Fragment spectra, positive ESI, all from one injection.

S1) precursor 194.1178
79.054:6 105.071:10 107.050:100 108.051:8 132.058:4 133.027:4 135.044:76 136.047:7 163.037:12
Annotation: Ion formula C11H16NO2+; adduct and structure open. tR 0.3 min.
Possible structures (probability): 0.14 (4-carboxyphenyl)methyl-trimethylazanium, C[N+](C)(C)Cc1ccc(C(=O)O)cc1 as [M]+; 0.03 2-phenyl-2-(trimethylazaniumyl)acetate, C[N+](C)(C)C(C(=O)[O-])c1ccccc1 as [M+H]+; 0.03 C[N+](C)(C)CC(=O)c1ccc(O)cc1 as [M]+ (in silico); 0.80 none of these
Peak formulas, by exact mass: 135.044 C8H7O2+; 107.050 C7H7O+; 105.071 C8H9+; 79.054 C6H7+

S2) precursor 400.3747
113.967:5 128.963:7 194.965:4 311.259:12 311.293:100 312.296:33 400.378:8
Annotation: Ion formula C24H50NO3+; adduct and structure open. tR 7.4 min.
Peak formulas, by exact mass: 400.378 C24H50NO3+ (precursor); 311.293 C20H39O2+

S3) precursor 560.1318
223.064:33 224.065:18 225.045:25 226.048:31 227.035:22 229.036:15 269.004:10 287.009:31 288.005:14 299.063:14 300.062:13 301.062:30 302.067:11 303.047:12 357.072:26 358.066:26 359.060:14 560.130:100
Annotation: No annotation. tR 8.2 min.

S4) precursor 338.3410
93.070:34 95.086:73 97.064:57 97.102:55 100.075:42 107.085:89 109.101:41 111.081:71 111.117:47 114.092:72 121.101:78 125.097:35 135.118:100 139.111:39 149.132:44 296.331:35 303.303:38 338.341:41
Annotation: Level 3: C22H43NO | [M+H]+ | FA 22:1 amide or isomer. Double-bond position and branching are not determined. tR 9.1 min.
Peak formulas, by exact mass: 338.341 C22H44NO+ (precursor); 303.303 C22H39+; 296.331 C20H42N+; 149.132 C11H17+; 139.111 C9H15O+; 135.118 C10H15+; 125.097 C8H13O+; 121.101 C9H13+; 114.092 C6H12NO+; 111.117 C8H15+; 109.101 C8H13+; 107.085 C8H11+; 100.075 C5H10NO+; 97.102 C7H13+; 95.086 C7H11+

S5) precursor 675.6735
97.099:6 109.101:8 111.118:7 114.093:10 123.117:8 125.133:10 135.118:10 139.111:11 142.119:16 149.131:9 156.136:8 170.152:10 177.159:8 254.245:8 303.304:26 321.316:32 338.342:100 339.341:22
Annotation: Ion formula C44H87N2O2+; adduct and structure open. tR 9.1 min.
Peak formulas, by exact mass: 338.342 C22H44NO+; 321.316 C22H41O+; 303.304 C22H39+; 254.245 C16H32NO+; 177.159 C8H21N2O2+; 170.152 C10H20NO+; 149.131 C11H17+; 139.111 C9H15O+; 125.133 C9H17+; 123.117 C9H15+; 109.101 C8H13+; 97.099 C7H13+

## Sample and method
Instrument: maXis
Run type: blank
Data set: S aureus infection biomarkers
